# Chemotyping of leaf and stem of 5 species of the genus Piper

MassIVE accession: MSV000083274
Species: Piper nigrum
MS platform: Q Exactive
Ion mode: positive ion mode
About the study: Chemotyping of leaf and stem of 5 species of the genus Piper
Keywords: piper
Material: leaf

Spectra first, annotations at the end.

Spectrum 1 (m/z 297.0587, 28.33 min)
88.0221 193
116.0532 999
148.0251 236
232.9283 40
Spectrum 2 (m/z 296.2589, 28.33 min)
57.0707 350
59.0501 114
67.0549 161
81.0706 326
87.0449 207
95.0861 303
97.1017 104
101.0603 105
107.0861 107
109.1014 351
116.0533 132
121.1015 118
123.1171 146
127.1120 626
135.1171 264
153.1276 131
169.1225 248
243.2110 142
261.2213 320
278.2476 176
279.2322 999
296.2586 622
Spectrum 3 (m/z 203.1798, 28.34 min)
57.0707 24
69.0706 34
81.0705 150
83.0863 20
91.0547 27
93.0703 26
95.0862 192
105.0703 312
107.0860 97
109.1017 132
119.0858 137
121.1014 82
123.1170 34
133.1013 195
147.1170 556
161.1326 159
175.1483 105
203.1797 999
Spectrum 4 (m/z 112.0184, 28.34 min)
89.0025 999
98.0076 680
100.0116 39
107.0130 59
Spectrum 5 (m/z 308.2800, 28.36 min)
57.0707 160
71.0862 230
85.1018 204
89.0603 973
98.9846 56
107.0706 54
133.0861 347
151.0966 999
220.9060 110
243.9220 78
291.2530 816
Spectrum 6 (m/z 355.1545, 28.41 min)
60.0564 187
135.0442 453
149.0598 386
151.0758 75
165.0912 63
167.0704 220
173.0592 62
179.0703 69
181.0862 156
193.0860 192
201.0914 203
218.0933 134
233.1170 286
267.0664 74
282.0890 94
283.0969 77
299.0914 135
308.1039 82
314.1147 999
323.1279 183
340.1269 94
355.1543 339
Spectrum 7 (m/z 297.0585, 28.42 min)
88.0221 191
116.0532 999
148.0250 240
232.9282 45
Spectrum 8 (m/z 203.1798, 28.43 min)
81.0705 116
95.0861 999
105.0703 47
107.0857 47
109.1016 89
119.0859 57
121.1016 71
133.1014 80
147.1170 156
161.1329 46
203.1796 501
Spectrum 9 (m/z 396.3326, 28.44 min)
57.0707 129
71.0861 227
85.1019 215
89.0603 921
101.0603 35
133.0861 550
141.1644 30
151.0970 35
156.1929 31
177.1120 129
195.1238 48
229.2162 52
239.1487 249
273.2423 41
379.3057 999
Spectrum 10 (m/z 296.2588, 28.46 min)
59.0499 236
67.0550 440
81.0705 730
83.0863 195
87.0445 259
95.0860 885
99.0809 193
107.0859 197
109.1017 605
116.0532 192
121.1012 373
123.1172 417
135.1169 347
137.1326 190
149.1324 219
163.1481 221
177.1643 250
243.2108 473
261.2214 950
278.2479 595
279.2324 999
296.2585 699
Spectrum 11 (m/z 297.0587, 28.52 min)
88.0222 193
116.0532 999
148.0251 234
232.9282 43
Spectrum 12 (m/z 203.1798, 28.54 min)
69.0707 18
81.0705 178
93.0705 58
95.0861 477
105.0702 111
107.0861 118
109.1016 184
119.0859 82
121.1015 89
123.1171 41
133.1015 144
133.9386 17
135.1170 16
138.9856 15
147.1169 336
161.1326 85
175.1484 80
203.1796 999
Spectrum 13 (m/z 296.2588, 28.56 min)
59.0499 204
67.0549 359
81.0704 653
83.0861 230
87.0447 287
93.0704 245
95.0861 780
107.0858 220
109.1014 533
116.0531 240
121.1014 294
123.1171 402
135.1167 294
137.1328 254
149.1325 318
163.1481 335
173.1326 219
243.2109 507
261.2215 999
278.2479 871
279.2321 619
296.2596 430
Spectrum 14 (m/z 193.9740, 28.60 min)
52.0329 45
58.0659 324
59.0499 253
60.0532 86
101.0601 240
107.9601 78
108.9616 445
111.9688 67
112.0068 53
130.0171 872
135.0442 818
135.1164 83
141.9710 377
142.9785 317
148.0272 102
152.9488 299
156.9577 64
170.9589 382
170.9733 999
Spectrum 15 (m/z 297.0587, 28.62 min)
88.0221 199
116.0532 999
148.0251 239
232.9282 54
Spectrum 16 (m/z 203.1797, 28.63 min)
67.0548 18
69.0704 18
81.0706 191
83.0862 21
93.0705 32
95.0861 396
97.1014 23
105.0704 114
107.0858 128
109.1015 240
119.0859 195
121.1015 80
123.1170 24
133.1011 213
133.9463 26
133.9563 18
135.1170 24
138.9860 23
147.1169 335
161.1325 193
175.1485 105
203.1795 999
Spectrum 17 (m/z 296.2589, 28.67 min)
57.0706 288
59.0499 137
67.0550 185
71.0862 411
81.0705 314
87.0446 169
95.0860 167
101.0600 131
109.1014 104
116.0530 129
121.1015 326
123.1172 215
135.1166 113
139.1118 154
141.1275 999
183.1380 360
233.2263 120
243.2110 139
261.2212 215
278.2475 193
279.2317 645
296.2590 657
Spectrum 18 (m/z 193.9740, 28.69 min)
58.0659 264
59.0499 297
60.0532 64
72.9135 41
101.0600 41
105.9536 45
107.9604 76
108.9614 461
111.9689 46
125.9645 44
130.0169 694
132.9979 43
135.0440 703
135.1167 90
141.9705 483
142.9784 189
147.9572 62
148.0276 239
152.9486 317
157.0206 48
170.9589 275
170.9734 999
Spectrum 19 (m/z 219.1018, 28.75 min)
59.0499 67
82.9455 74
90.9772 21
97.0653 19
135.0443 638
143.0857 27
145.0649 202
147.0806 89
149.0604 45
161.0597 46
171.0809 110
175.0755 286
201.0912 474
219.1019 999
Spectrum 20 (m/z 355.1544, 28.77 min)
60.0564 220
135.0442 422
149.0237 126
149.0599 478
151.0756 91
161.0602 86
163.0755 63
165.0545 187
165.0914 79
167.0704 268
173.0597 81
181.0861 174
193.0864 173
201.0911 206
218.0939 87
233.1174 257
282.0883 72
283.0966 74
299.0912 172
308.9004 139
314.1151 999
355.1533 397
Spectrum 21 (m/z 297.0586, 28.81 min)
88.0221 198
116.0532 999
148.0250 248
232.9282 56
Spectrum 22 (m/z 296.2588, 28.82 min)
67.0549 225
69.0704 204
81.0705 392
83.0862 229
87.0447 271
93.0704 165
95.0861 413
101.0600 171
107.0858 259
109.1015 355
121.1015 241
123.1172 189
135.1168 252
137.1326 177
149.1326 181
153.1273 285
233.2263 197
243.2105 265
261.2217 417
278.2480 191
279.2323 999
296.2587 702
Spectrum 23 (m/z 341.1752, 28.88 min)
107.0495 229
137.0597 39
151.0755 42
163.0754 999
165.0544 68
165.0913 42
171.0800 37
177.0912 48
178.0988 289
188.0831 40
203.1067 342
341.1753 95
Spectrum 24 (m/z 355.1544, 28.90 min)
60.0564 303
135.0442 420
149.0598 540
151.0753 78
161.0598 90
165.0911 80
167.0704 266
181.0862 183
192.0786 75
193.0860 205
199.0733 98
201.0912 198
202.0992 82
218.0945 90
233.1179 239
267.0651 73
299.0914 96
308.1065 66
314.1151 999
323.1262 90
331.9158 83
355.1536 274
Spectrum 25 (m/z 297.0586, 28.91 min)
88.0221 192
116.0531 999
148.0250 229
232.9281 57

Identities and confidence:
1 (297.0587): Level 2: Disulfiram | C10H20N2S4 | [M+H]+ | CCN(CC)C(=S)SSC(=S)N(CC)CC. Compound class: Organic nitrogen compounds > Organonitrogen compounds.
2 (296.2589): Composition C18H34NO2+; not identified further.
3 (203.1798): Composition C15H23+; not identified further. Confidence 1.00.
4 (112.0184): Not annotated.
5 (308.2800): Likely formula C16H34O4 ([M+NH4]+, ion C16H38NO4+). Likely class: Organooxygen compounds.
Chance of each structure for C16H34O4 [M+NH4]+: 2-[2-(2-decoxyethoxy)ethoxy]ethanol, CCCCCCCCCCOCCOCCOCCO (0.49) | 2-[2-[2-(8-methylnonoxy)ethoxy]ethoxy]ethanol, CC(C)CCCCCCCOCCOCCOCCO (0.14) | 2-[2-[2-(3-methylnonoxy)ethoxy]ethoxy]ethanol, CCCCCCC(C)CCOCCOCCOCCO (0.06) | 2-[2-[2-(7-methylnonoxy)ethoxy]ethoxy]ethanol, CCC(C)CCCCCCOCCOCCOCCO (0.04) | something else (0.27)
6 (355.1545): Composition C21H23O5+; not identified further.
7 (297.0585): Disulfiram, C10H20N2S4, [M+H]+, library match (level 2). SMILES CCN(CC)C(=S)SSC(=S)N(CC)CC. Class: Organonitrogen compounds.
8 (203.1798): Composition C15H23+; not identified further.
9 (396.3326): Likely formula C20H42O6 ([M+NH4]+, ion C20H46NO6+). Likely class: Organooxygen compounds. Confidence 0.97.
Chance of each structure for C20H42O6 [M+NH4]+: 2-[2-[2-[2-(2-decoxyethoxy)ethoxy]ethoxy]ethoxy]ethanol, CCCCCCCCCCOCCOCCOCCOCCOCCO (0.52) | CCCCC(C)CCCCOCCOCCOCCOCCOCCO (0.06) | CCCCCCC(C)CCOCCOCCOCCOCCOCCO (0.05) | CC(C)CCCCCCCOCCOCCOCCOCCOCCO (0.04) | CCCCCC(C)CCCOCCOCCOCCOCCOCCO (0.04) | something else (0.29)
10 (296.2588): Composition C18H34NO2+; not identified further.
11 (297.0587): Neutral formula C10H20N2S4 ([M+H]+); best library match Disulfiram, SMILES CCN(CC)C(=S)SSC(=S)N(CC)CC. Class: Organic nitrogen compounds / Organonitrogen compounds.
12 (203.1798): Assigned ions: 147.1169 C11H15+, 109.1016 C8H13+, 95.0861 C7H11+. Composition C15H23+; not identified further. Confidence 1.00.
13 (296.2588): Level 3: related to NAE 18:3, with -C2H2 (-26.0157 Da). Likely C18H33NO2, observed as [M+H]+. The formula is firmer than the structure.
14 (193.9740): Unassigned.
15 (297.0587): C10H20N2S4, seen as [M+H]+. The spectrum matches Disulfiram, S=C(SSC(=S)N(CC)CC)N(CC)CC (MSI level 2). Class: Organic nitrogen compounds > Organonitrogen compounds.
16 (203.1797): Composition C15H23+; not identified further.
17 (296.2589): Composition C18H34NO2+; not identified further. Confidence 1.00.
18 (193.9740): Unknown.
19 (219.1018): Composition C13H15O3+; not identified further.
20 (355.1544): Composition C21H23O5+; not identified further.
21 (297.0586): Neutral formula C10H20N2S4 ([M+H]+); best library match Disulfiram, SMILES CCN(CC)C(=S)SSC(=S)N(CC)CC. (Organic nitrogen compounds > Organonitrogen compounds)
22 (296.2588): Composition C18H34NO2+; not identified further.
23 (341.1752): Composition C21H25O4+; not identified further.
24 (355.1544): Assigned ions: 149.0598 C9H9O2+, 135.0442 C8H7O2+. Composition C21H23O5+; not identified further. Confidence 1.00.
25 (297.0586): Disulfiram, C10H20N2S4, [M+H]+, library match (level 2). SMILES CCN(CC)C(=S)SSC(=S)N(CC)CC. Compound class: Organonitrogen compounds.
